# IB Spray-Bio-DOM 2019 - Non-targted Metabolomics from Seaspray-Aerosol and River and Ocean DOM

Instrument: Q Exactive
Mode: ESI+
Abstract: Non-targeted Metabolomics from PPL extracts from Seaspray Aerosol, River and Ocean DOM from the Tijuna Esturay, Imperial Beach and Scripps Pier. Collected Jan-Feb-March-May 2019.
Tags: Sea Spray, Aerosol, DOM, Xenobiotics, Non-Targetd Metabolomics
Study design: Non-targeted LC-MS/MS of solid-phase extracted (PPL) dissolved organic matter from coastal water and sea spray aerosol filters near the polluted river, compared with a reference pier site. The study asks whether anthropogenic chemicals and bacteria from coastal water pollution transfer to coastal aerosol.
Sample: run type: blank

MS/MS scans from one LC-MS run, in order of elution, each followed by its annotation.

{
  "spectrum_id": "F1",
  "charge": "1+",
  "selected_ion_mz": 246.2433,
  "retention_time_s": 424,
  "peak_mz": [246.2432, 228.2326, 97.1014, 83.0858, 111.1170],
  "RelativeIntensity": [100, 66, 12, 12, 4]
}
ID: Fragments: 228.2326 C14H30NO+, 111.1170 C8H15+, 97.1014 C7H13+, 83.0858 C6H11+. Likely formula C14H31NO2 ([M+H]+, ion C14H32NO2+). Confidence 0.73.

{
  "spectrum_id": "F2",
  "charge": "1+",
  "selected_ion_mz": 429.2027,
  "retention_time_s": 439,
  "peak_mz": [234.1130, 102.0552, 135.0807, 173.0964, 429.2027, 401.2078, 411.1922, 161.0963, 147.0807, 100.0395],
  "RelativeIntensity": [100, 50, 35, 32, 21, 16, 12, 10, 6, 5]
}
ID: Fragments: 234.1130 C13H16NO3+, 173.0964 C12H13O+, 135.0807 C9H11O+, 102.0552 C4H8NO2+. Best ion formula, uncertain: C23H29N2O6+. Confidence 0.87.

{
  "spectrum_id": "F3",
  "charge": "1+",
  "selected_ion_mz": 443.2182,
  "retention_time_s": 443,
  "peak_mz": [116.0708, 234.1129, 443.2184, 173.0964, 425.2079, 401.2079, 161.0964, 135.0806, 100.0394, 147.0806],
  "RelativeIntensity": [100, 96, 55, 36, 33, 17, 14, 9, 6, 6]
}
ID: Peaks explained: 425.2079 C24H29N2O5+, 401.2079 C22H29N2O5+, 234.1129 C13H16NO3+, 173.0964 C12H13O+, 161.0964 C11H13O+, 116.0708 C5H10NO2+. The ion is C24H31N2O6+. Likely class: Benzene and substituted derivatives. Confidence 0.99.

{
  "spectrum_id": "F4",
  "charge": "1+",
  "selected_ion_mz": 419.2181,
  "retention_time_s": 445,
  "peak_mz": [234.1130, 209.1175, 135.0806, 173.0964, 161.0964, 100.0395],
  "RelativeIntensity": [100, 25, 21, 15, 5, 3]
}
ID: Fragment formulas: 234.1130 C13H16NO3+, 209.1175 C12H17O3+, 173.0964 C12H13O+, 161.0964 C11H13O+, 135.0806 C9H11O+. Likely formula C22H27NO6 ([M+NH4]+, ion C22H31N2O6+). Likely class: Benzene and substituted derivatives. Confidence 0.99.
Chance of each structure for C22H27NO6 [M+NH4]+: CC(C)(c1ccc(OCC(O)CO)cc1)c1ccc(OCC2CNC(=O)O2)cc1 (in silico) 19%; none of these 81%

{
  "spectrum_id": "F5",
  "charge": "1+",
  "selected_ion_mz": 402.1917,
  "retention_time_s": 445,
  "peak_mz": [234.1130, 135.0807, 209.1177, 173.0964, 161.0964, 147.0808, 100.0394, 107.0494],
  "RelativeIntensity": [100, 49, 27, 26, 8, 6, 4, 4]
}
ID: Peaks explained: 234.1130 C13H16NO3+, 209.1177 C12H17O3+, 173.0964 C12H13O+, 161.0964 C11H13O+, 147.0808 C10H11O+, 135.0807 C9H11O+. The ion is C22H28NO6+. Likely class: Benzene and substituted derivatives. Confidence 0.98.

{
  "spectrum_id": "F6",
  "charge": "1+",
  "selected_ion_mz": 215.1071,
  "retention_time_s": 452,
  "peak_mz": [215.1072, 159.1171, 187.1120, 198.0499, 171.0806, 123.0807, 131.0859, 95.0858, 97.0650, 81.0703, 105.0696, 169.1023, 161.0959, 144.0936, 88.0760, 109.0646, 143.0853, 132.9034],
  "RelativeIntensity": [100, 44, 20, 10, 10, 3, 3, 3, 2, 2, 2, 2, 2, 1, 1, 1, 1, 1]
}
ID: Fragments: 187.1120 C13H15O+, 159.1171 C12H15+. The ion is C14H15O2+. Confidence 1.00.

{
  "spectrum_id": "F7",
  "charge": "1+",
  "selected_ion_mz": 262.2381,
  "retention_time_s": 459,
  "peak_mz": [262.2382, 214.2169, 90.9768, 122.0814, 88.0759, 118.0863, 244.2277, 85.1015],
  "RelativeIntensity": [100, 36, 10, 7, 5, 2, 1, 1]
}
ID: Main product ions: 244.2277 C14H30NO2+, 214.2169 C13H28NO+, 122.0814 C4H12NO3+, 118.0863 C5H12NO2+, 88.0759 C4H10NO+. Best ion formula, uncertain: C14H32NO3+. Confidence 0.69.

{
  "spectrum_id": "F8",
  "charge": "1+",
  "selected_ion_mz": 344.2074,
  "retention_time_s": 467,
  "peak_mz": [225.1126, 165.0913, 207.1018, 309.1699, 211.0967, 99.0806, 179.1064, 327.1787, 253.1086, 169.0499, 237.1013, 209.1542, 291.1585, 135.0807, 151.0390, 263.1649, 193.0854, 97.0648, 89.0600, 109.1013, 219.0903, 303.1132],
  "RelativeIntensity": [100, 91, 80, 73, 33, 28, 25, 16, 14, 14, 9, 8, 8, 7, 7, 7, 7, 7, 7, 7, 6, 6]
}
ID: Fragments: 309.1699 C17H25O5+, 225.1126 C12H17O4+, 211.0967 C11H15O4+, 179.1064 C11H15O2+, 165.0913 C10H13O2+, 99.0806 C6H11O+. Likely formula C17H26O6 ([M+NH4]+, ion C17H30NO6+). Confidence 0.99.

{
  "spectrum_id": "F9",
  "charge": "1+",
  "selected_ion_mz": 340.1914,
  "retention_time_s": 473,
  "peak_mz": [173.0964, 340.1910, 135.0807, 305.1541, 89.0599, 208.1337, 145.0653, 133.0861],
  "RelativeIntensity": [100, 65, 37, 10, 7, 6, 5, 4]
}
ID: Main product ions: 305.1541 C21H21O2+, 208.1337 C12H18NO2+, 173.0964 C12H13O+, 135.0807 C9H11O+. The ion is C21H26NO3+. Likely class: Benzene and substituted derivatives. Confidence 0.99.

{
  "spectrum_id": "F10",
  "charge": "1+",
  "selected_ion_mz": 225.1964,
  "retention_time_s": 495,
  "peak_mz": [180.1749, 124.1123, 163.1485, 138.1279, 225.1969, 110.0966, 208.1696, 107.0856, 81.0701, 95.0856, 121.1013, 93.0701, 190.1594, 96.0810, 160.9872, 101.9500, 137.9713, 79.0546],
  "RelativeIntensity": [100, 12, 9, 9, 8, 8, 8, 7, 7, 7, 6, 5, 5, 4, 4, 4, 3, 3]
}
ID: Peaks explained: 180.1749 C12H22N+, 163.1485 C12H19+, 138.1279 C9H16N+, 124.1123 C8H14N+. Likely formula C13H24N2O ([M+H]+, ion C13H25N2O+). Confidence 0.72.

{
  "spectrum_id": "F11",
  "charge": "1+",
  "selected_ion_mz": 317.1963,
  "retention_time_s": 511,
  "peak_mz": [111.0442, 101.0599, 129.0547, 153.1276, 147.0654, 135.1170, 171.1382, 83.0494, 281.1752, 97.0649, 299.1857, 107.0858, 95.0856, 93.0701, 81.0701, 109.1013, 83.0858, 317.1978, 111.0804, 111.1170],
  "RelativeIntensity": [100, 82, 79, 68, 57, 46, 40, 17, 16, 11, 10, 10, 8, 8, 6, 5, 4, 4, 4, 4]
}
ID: Fragment formulas: 153.1276 C10H17O+, 129.0547 C6H9O3+, 101.0599 C5H9O2+. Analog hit: 3-hydroxydecanoyl glutamic acid | CCCCCCCC(O)CC(=O)NC(CCC(=O)O)C(=O)O | [M+H]+ | delta -0.9952 | +CH -N. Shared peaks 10, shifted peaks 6. Likely C16H28O6, observed as [M+H]+. Treat the relationship as a lead only.

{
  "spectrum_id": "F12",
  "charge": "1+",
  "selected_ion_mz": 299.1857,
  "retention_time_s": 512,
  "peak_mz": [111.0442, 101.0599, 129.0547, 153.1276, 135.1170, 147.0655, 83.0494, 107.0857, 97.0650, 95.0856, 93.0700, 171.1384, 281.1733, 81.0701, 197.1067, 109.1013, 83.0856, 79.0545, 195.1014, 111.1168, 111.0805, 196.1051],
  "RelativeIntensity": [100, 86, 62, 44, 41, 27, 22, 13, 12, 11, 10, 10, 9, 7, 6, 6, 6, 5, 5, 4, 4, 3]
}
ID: Assigned ions: 153.1276 C10H17O+, 129.0547 C6H9O3+, 111.0442 C6H7O2+, 101.0599 C5H9O2+. The ion is C16H27O5+. Confidence 1.00.

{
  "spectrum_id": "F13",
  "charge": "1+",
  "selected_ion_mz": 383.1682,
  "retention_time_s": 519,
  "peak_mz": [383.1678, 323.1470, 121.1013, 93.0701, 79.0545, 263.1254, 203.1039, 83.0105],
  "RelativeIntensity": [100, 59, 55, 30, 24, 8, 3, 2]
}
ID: Main product ions: 323.1470 C15H24NaO6+, 121.1013 C9H13+. Likely formula C17H28O8 ([M+Na]+, ion C17H28NaO8+). Likely class: Carboxylic acids and derivatives. Confidence 0.99.
Chance of each structure for C17H28O8 [M+Na]+: [5-acetyloxy-3,3-bis(2-acetyloxyethyl)pentyl] acetate, CC(=O)OCCC(CCOC(C)=O)(CCOC(C)=O)CCOC(C)=O 24%; 4,6,8-triacetyloxynonan-2-yl acetate, CC(=O)OC(C)CC(CC(CC(C)OC(C)=O)OC(C)=O)OC(C)=O 17%; [(2R,3R,4R,5S)-3,4,5-triacetyloxynonan-2-yl] acetate, CCCCC(OC(C)=O)C(OC(C)=O)C(OC(C)=O)C(C)OC(C)=O 6%; [(2S,3S,4R)-2,3,4-triacetyloxynonyl] acetate, CCCCCC(OC(C)=O)C(OC(C)=O)C(COC(C)=O)OC(C)=O 4%; none of these 49%

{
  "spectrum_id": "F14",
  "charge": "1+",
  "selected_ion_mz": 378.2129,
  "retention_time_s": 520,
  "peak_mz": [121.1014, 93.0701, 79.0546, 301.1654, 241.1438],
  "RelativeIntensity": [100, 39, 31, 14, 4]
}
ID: Main product ions: 301.1654 C15H25O6+, 121.1014 C9H13+, 93.0701 C7H9+, 79.0546 C6H7+. Likely formula C17H28O8 ([M+NH4]+, ion C17H32NO8+). Likely class: Carboxylic acids and derivatives. Confidence 0.97.
Chance of each structure for C17H28O8 [M+NH4]+: 4,6,8-triacetyloxynonan-2-yl acetate, CC(=O)OC(C)CC(CC(CC(C)OC(C)=O)OC(C)=O)OC(C)=O 21%; [5-acetyloxy-3,3-bis(2-acetyloxyethyl)pentyl] acetate, CC(=O)OCCC(CCOC(C)=O)(CCOC(C)=O)CCOC(C)=O 14%; [(2R,3R,4R,5S)-3,4,5-triacetyloxynonan-2-yl] acetate, CCCCC(OC(C)=O)C(OC(C)=O)C(OC(C)=O)C(C)OC(C)=O 6%; none of these 59%

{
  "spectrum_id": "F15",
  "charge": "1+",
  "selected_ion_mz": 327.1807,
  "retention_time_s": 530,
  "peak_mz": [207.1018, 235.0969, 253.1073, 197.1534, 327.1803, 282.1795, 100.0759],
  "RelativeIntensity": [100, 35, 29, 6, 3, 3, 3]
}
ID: Fragments: 253.1073 C13H17O5+, 207.1018 C12H15O3+, 197.1534 C12H21O2+. Likely formula C17H26O6 ([M+H]+, ion C17H27O6+). Confidence 0.86.

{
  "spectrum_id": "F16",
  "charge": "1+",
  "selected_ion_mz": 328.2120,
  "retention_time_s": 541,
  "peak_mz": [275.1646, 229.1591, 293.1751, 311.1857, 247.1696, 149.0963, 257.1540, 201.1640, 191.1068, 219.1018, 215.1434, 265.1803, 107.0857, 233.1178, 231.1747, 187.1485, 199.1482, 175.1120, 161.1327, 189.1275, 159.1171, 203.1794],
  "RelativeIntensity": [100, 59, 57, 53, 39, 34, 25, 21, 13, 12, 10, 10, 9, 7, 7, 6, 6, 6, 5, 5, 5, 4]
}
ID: Peaks explained: 293.1751 C17H25O4+, 275.1646 C17H23O3+, 229.1591 C16H21O+. Level 3: related to the [M+NH4]+ ion of Isolactarorufin, CC1(C)CC2C(C1)C(C)(O)C13CC1(COC3=O)C2O, with +C2H4O (+44.0262 Da). 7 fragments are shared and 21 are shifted. So [M+NH4]+ of C17H26O5. Treat the relationship as a lead only.

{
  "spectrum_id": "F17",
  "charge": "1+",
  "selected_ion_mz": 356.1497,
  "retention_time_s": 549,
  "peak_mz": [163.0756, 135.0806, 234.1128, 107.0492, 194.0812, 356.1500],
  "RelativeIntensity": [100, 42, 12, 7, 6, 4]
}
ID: Peaks explained: 163.0756 C10H11O2+, 135.0806 C9H11O+. The ion is C20H22NO5+. Confidence 1.00.

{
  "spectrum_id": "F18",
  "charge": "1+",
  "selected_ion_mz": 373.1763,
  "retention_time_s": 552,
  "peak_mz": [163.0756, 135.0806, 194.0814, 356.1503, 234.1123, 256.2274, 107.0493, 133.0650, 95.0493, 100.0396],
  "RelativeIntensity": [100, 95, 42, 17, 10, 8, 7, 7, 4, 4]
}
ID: Peaks explained: 163.0756 C10H11O2+, 135.0806 C9H11O+. The ion is C20H25N2O5+. Confidence 0.99.

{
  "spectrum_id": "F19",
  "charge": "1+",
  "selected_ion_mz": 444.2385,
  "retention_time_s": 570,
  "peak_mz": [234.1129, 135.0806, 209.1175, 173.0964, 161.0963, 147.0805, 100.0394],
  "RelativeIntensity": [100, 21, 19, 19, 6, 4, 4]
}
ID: The ion is C25H34NO6+. Likely class: Benzene and substituted derivatives. Confidence 0.99.

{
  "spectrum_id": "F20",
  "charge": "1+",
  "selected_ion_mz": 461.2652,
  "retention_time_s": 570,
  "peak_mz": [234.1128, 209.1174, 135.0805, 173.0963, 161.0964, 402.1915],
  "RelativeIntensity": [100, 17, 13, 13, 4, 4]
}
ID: Fragments: 234.1128 C13H16NO3+, 209.1174 C12H17O3+, 135.0805 C9H11O+. Likely formula C25H33NO6 ([M+NH4]+, ion C25H37N2O6+). Likely class: Benzene and substituted derivatives. Confidence 0.93.
Chance of each structure for C25H33NO6 [M+NH4]+: CC(C)OCC(O)COc1ccc(C(C)(C)c2ccc(OCC3CNC(=O)O3)cc2)cc1 (in silico) 20%; none of these 80%
